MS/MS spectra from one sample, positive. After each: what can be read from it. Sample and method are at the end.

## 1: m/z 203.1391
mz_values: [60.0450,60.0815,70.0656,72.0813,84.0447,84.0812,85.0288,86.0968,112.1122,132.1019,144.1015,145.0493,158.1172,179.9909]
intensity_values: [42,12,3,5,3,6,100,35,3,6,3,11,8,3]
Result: Ion formula C9H19N2O3+; adduct and structure open. Elutes at 31 s.

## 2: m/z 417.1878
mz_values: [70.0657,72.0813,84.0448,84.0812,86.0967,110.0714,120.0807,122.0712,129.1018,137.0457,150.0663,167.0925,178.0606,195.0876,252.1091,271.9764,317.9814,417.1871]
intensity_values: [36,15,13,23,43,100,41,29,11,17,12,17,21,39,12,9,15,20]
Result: C19H25N6O5+; most likely C19H24N6O5 as [M+H]+. No structure assigned. Class: Polypeptides. Elutes at 38 s.
Candidates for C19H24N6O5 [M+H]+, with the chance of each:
  0.13 NCC(=O)NCC(=O)NC(Cc1cnc[nH]1)C(=O)NC(Cc1ccccc1)C(=O)O (in silico)
  0.05 NC(Cc1cnc[nH]1)C(=O)NCC(=O)NCC(=O)NC(Cc1ccccc1)C(=O)O (in silico)
  0.82 none of these

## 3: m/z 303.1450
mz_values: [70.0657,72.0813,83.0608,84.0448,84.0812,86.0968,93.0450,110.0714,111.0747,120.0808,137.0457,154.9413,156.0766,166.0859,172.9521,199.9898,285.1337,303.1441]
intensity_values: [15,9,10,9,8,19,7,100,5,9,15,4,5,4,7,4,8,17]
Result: C15H19N4O3+; most likely C15H18N4O3 as [M+H]+. No structure assigned. Class: Carboxylic acids and derivatives. Elutes at 29 s.
Candidates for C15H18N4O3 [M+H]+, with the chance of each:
  0.26 Histidinyl-Phenylalanine, NC(Cc1cnc[nH]1)C(=O)NC(Cc1ccccc1)C(=O)O
  0.74 none of these

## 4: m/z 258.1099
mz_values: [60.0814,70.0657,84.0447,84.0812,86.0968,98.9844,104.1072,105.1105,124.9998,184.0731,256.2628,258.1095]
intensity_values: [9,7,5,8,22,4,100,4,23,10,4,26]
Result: Assigned ions: 124.9998 C4H6KO2+, 104.1072 C5H14NO+, 86.0968 C5H12N+. Best formula C10H21NO4 as [M+K]+; not identified further. Elutes at 37 s.

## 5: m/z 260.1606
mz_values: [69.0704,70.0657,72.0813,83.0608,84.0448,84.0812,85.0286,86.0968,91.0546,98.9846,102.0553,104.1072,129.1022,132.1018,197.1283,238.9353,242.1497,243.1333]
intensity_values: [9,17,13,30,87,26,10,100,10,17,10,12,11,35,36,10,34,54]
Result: C11H22N3O4+; most likely C11H21N3O4 as [M+H]+. No structure assigned. Class: Carboxylic acids and derivatives. Elutes at 47 s.

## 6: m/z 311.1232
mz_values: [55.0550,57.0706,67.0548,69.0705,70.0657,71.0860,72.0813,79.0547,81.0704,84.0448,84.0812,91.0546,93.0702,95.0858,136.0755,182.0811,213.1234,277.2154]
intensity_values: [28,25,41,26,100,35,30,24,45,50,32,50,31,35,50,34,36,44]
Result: Best ion formula, uncertain: C14H19N2O6+. Elutes at 37 s.
Candidates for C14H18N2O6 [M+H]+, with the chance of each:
  0.13 Glutamyltyrosine, NC(CCC(=O)NC(Cc1ccc(O)cc1)C(=O)O)C(=O)O
  0.06 alpha-Glutamyl-Tyrosine, NC(CCC(=O)O)C(=O)NC(Cc1ccc(O)cc1)C(=O)O
  0.81 none of these

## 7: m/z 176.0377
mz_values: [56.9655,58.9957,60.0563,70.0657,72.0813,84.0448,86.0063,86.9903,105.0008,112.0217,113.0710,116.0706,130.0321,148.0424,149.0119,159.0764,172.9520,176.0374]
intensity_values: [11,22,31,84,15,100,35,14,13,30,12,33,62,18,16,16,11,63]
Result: Ion formula C6H10NO3S+; adduct and structure open. Class: Carboxylic acids and derivatives. Elutes at 27 s.

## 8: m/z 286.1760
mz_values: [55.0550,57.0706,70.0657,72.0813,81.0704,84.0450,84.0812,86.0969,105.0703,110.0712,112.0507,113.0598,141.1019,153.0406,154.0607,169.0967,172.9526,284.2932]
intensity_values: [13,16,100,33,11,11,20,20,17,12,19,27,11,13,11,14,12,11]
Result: C13H24N3O4+; most likely C13H23N3O4 as [M+H]+. No structure assigned. Class: Carboxylic acids and derivatives. Elutes at 43 s.

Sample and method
Source: Mus musculus
Acquired on: Q Exactive Plus
Study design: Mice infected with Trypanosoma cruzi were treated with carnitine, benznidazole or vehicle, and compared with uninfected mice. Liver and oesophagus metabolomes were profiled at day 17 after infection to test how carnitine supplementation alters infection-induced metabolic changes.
Treatment: infected, benznidazole
Health: acute Chagas disease
Strain: C3H/HeJ
Time: 17 days after infection
Method: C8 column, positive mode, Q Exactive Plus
Material: oesophagus
Study: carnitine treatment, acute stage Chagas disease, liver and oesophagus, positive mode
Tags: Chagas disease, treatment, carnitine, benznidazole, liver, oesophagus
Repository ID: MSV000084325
